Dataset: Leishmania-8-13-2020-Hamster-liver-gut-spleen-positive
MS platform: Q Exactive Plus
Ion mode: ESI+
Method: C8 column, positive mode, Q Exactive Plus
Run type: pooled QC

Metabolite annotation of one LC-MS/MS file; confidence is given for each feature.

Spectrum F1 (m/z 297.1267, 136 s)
297.129 22 C14H21N2O3S+ precursor
279.230 6
249.123 5
166.086 16 C9H12NO2+
129.102 6
120.081 39 C8H10N+
110.071 15
104.053 100 C4H10NS+
95.086 5 C7H11+
86.097 9 C5H12N+
84.081 7 C5H10N+
84.045 5 C4H6NO+
74.061 6 C3H8NO+
72.081 8 C4H10N+
70.066 9 C4H8N+
69.070 5
61.011 36 C2H5S+
56.050 66 C3H6N+
ID: Level 3: C14H20N2O3S | [M+H]+ | H-Met-Phe-OH or isomer | CSCCC(N)C(=O)NC(Cc1ccccc1)C(=O)O. Class: Organic acids and derivatives > Carboxylic acids and derivatives.

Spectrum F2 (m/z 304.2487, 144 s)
304.248 100 C16H34NO4+ precursor
286.237 20 C16H32NO3+ (loss of H2O)
129.102 5
120.081 9
113.060 13 C6H9O2+
106.086 8
106.050 2
102.092 6
97.101 2 C7H13+
88.076 16
86.097 6
84.081 6
83.086 2 C6H11+
72.081 3
70.066 13
69.070 3 C5H9+
60.045 2
55.055 5 C4H7+
ID: Ion formula C16H34NO4+; adduct and structure open. (p = 0.98)

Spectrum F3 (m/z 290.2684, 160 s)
290.269 100 C16H36NO3+ precursor
272.258 2
242.248 33 C15H32NO+ (loss of CH4O2)
214.069 1
197.044 2
122.081 3 C4H12NO3+
121.028 3
118.086 4 C5H12NO2+
88.076 26 C4H10NO+
86.097 2 C5H12N+
86.060 2 C4H8NO+
74.061 9 C3H8NO+
71.086 3 C5H11+
70.066 1 C4H8N+
60.045 2 C2H6NO+
58.066 5 C3H8N+
57.071 6 C4H9+
56.050 7 C3H6N+
ID: Ion formula C16H36NO3+; adduct and structure open. Class: Organonitrogen compounds. (p = 0.99)

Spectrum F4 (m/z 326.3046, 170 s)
326.306 100 C20H40NO2+ precursor
308.294 16 C20H38NO+ (loss of H2O)
290.086 13
261.258 12 C19H33+ (loss of CH7NO2)
121.101 9 C9H13+
121.029 10
110.071 11
107.086 8 C8H11+
98.985 15
95.086 21 C7H11+
93.070 9 C7H9+
86.097 25 C5H12N+
84.081 9 C5H10N+
83.086 8 C6H11+
81.070 26 C6H9+
79.055 17 C6H7+
67.055 13 C5H7+
55.055 13 C4H7+
ID: Ion formula C20H40NO2+; adduct and structure open. (p = 1.00)

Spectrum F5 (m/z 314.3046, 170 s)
314.308 23 C19H40NO2+ precursor
308.305 4
296.294 43 C19H38NO+ (loss of H2O)
121.085 4
110.071 7
100.076 7 C5H10NO+
95.086 5 C7H11+
91.055 5 C7H7+
86.097 5 C5H12N+
86.061 8 C4H8NO+
84.081 6 C5H10N+
74.061 100 C3H8NO+
72.082 5 C4H10N+
71.086 5 C5H11+
62.061 8 C2H8NO+
58.066 7 C3H8N+
57.071 6 C4H9+
56.050 17 C3H6N+
ID: Ion C19H40NO2+, likely [M+H]+ of C19H39NO2; structure open. (p = 0.70)

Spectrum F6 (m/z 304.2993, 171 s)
304.300 100 C21H38N+ precursor
256.266 1
212.237 26 C14H30N+ (loss of C7H8)
129.102 1
120.089 1
120.081 1
113.060 14
106.051 1
91.055 87 C7H7+
86.097 3
84.081 2
81.070 2
72.081 2
71.087 1
70.066 1
69.034 1
65.039 1
58.066 30 C3H8N+
ID: Ion formula C21H38N+; adduct and structure open. Class: Benzene and substituted derivatives. (p = 1.00)

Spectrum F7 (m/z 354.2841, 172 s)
308.294 2
175.133 3
163.133 3
119.071 4
103.076 100 C5H11O2+
101.096 2
98.097 1
89.060 2
87.045 11 C4H7O2+
86.097 1
84.081 2
83.086 1
81.070 1
70.066 2
59.050 27 C3H7O+
57.071 5 C4H9+
55.055 3
ID: Ion C17H40NO6+, likely [M+NH4]+ of C17H36O6; structure open. Class: Organooxygen compounds. (p = 0.95).
Candidates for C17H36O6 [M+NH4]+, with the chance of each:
CCCCOCCOCCOCOCCOCCOCCCC 0.42
something else 0.58

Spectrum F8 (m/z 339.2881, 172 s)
339.289 100 C21H39O3+ precursor
265.252 3 C18H33O+ (loss of C3H6O2)
135.117 6 C10H15+
121.102 8 C9H13+
109.102 5 C8H13+
107.086 5 C8H11+
97.102 8 C7H13+
95.086 16 C7H11+
93.070 9 C7H9+
83.086 18 C6H11+
81.070 16 C6H9+
79.055 7 C6H7+
71.086 4 C5H11+
69.070 29 C5H9+
67.055 15 C5H7+
57.071 9 C4H9+
57.034 11 C3H5O+
55.055 23 C4H7+
ID: Ion C21H39O3+, likely [M+H-H2O]+ of C21H40O4; structure open. Class: Glycerolipids. (p = 0.98)

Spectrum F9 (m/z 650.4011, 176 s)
650.396 6
465.356 4
184.073 100 C5H15NO4P+
129.102 3
125.000 23 C2H6O4P+
120.081 6 C8H10N+
110.071 4
104.107 3
98.984 4
86.097 34 C5H12N+
84.081 5 C5H10N+
81.070 2
72.081 5 C4H10N+
71.074 3
70.066 8 C4H8N+
69.070 2
67.055 2
60.081 6 C3H10N+
ID: [M]+ of PC 24:2;O2, C32H61NO10P. (p = 0.93)

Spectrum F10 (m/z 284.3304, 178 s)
284.331 100 C19H42N+ precursor
235.907 2
223.806 2
173.999 2
132.880 2
95.086 2
86.097 2 C5H12N+
84.081 3
71.086 3 C5H11+
71.050 2
69.070 2 C5H9+
60.081 17 C3H10N+
57.071 5 C4H9+
55.055 2 C4H7+
ID: Ion formula C19H42N+; adduct and structure open. Class: Organonitrogen compounds. (p = 1.00)

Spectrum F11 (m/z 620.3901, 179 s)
620.393 12 C31H59NO9P+ precursor
184.073 100 C5H15NO4P+
125.000 18 C2H6O4P+
120.081 3
110.072 7
104.107 4
98.984 3
86.097 42 C5H12N+
84.081 3
81.070 2
72.081 5 C4H10N+
71.086 2
71.074 3
70.066 5 C4H8N+
67.055 3
60.081 6 C3H10N+
57.070 2
56.050 2
ID: Ion formula C31H59NO9P+; adduct and structure open. Class: Glycerophospholipids. (p = 0.99)

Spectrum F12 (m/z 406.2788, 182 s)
361.222 6 C18H33O7+ (loss of C2H7N)
360.325 5
333.906 4
259.154 55 C13H23O5+
185.081 71 C9H13O4+
184.074 12 C9H12O4+•
157.014 8 C6H5O5+
139.003 6
129.102 7
129.018 100 C5H5O4+
120.080 5
110.072 8
86.097 15
84.081 6
79.988 4
70.066 6
69.928 11
57.071 5 C4H9+
ID: Ion C20H40NO7+, likely [M+NH4]+ of C20H36O7; structure open. Class: Carboxylic acids and derivatives. (p = 0.96).
Candidates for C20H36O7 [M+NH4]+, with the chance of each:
CCCCCCOC(=O)C(O)(CC(=O)OCCCC)CC(=O)OCCCC 0.28
CCCCCCOC(=O)CC(O)(CC(=O)OCCCC)C(=O)OCCCC (in silico) 0.15
tributyl 2-ethoxypropane-1,2,3-tricarboxylate, CCCCOC(=O)CC(CC(=O)OCCCC)(OCC)C(=O)OCCCC 0.04
something else 0.53

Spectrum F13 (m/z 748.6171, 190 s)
748.607 2
607.556 3
185.077 2
184.073 100 C5H15NO4P+
125.000 18 C2H6O4P+
110.072 2
104.107 2
98.985 3
95.086 2
86.097 29 C5H12N+
84.081 2
81.070 2
71.086 2
71.074 3
70.066 3
67.055 2
60.081 5 C3H10N+
57.071 2
ID: Lipid: PC O-34:0 (C42H86NO7P, [M+H]+).

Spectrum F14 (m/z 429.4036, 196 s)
338.341 100 C22H44NO+ (loss of C3H9NO2)
321.315 7 C22H41O+
135.117 3
121.101 4 C9H13+
111.117 3
109.101 4
100.076 3
97.101 6 C7H13+
95.086 8 C7H11+
86.097 4
83.086 11 C6H11+
81.070 5 C6H9+
72.081 3
71.086 5 C5H11+
70.066 4
69.070 10 C5H9+
57.070 8 C4H9+
55.055 4 C4H7+
ID: Ion formula C25H53N2O3+; adduct and structure open. (p = 0.97)

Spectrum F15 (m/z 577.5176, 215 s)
577.518 100 C37H69O4+ precursor
265.253 5 C18H33O+
135.117 6 C10H15+
121.101 7 C9H13+
109.102 12 C8H13+
107.086 5 C8H11+
97.102 10 C7H13+
95.086 35 C7H11+
93.070 11 C7H9+
85.102 10 C6H13+
83.086 18 C6H11+
81.070 28 C6H9+
79.055 8 C6H7+
71.086 21 C5H11+
69.071 29 C5H9+
67.055 26 C5H7+
57.071 30 C4H9+
55.055 19 C4H7+
ID: Ion formula C37H69O4+; adduct and structure open. Class: Glycerolipids. (p = 1.00)

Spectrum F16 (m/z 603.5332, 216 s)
603.534 100 C39H71O4+ precursor
123.117 9 C9H15+
121.101 6 C9H13+
109.101 15 C8H13+
107.086 5 C8H11+
97.102 10 C7H13+
95.086 44 C7H11+
93.070 10 C7H9+
91.055 7 C7H7+
85.102 11 C6H13+
83.086 13 C6H11+
81.070 49 C6H9+
79.055 10 C6H7+
71.086 19 C5H11+
69.071 18 C5H9+
67.055 47 C5H7+
57.071 30 C4H9+
55.055 14 C4H7+
ID: Ion C39H71O4+, likely [M+H-H2O]+ of C39H72O5; structure open. Class: Glycerolipids. (p = 0.90)

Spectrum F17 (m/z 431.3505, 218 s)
431.351 64 C28H47O3+ precursor
207.102 13 C12H15O3+
193.086 9 C11H13O3+
189.092 8 C12H13O2+
179.070 10 C10H11O3+
177.091 9 C11H13O2+
167.070 100 C9H11O3+
165.091 11 C10H13O2+
165.055 8 C9H9O3+
151.075 34 C9H11O2+
137.060 14 C8H9O2+
97.102 8 C7H13+
95.086 10 C7H11+
81.070 14 C6H9+
71.086 17 C5H11+
69.071 10 C5H9+
57.071 24 C4H9+
55.055 7 C4H7+
ID: Ion formula C28H47O3+; adduct and structure open. (p = 0.99)

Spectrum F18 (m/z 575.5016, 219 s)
575.502 100 C37H67O4+ precursor
239.237 6 C16H31O+
133.101 5 C10H13+
123.117 7 C9H15+
121.101 6 C9H13+
109.101 14 C8H13+
107.086 8 C8H11+
95.086 35 C7H11+
93.070 12 C7H9+
85.102 9 C6H13+
83.086 14 C6H11+
81.070 42 C6H9+
79.055 11 C6H7+
71.086 15 C5H11+
69.070 16 C5H9+
67.055 45 C5H7+
57.071 29 C4H9+
55.055 13 C4H7+
ID: Ion C37H67O4+, likely [M+H-H2O]+ of C37H68O5; structure open. Class: Glycerolipids. (p = 0.93)

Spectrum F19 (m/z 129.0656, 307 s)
129.066 31 C5H9N2O2+ precursor
112.095 52
112.063 13
111.092 12
111.055 7 C5H7N2O+ (loss of H2O)
87.092 8
87.055 12 C3H7N2O+ (loss of C2H2O)
85.077 8 C4H9N2+ (loss of CO2)
84.081 16
84.045 100 C4H6NO+ (loss of CH3NO)
83.069 13
83.061 60 C4H7N2+ (loss of CH2O2)
71.069 17
70.066 26 C4H8N+ (loss of CHNO2)
60.045 44 C2H6NO+ (loss of C3H3NO)
59.061 61 C2H7N2+ (loss of C3H2O2)
58.066 10 C3H8N+ (loss of C2HNO2)
56.050 8 C3H6N+ (loss of C2H3NO2)
ID: Ion formula C5H9N2O2+; adduct and structure open. Class: Carboxylic acids and derivatives. (p = 1.00).
Candidates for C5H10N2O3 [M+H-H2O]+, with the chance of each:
Glutamine, NC(=O)CCC(N)C(=O)O 0.31
2-acetamido-3-aminopropanoic acid, CC(=O)NC(CN)C(=O)O 0.14
CC(=O)NCC(N)C(=O)O 0.06
something else 0.49

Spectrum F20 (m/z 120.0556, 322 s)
120.056 100 C6H6N3+ precursor
111.056 1
103.055 14
102.091 7
102.055 5
93.070 2
93.045 26 C5H5N2+ (loss of HCN)
92.050 2
91.055 2
84.045 1
80.037 11 C4H4N2+•
79.030 17 C4H3N2+ (loss of C2H3N)
74.061 21
72.082 2
68.050 2
66.034 4 C4H4N+ (loss of C2H2N2)
56.050 12
52.019 8 C3H2N+ (loss of C3H4N2)
ID: Ion formula C6H6N3+; adduct and structure open. (p = 1.00)

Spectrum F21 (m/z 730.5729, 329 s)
589.556 17 C39H73O3+
392.292 30 C20H43NO4P+
339.289 100 C21H39O3+
294.315 10 C20H40N+
121.101 9 C9H13+
109.102 7 C8H13+
97.102 10 C7H13+
95.086 18 C7H11+
93.070 12 C7H9+
83.086 20 C6H11+
81.070 20 C6H9+
79.055 9 C6H7+
71.086 8 C5H11+
69.920 10
69.070 22 C5H9+
67.055 18 C5H7+
57.070 12 C4H9+
55.055 18 C4H7+
ID: [M+H]+ of PE O-36:2, C41H80NO7P. (p = 0.92)

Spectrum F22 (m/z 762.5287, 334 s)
577.518 93 C37H69O4+
185.077 10
184.073 100
125.000 22
109.101 8 C8H13+
97.101 7 C7H13+
95.086 15 C7H11+
86.097 30
85.102 9 C6H13+
83.086 9 C6H11+
81.070 20 C6H9+
79.055 6 C6H7+
71.086 14 C5H11+
69.071 14 C5H9+
67.055 18 C5H7+
60.082 6
57.071 23 C4H9+
55.055 11 C4H7+
ID: phosphatidylserine; PS 34:1; C40H76NO10P; [M+H]+.
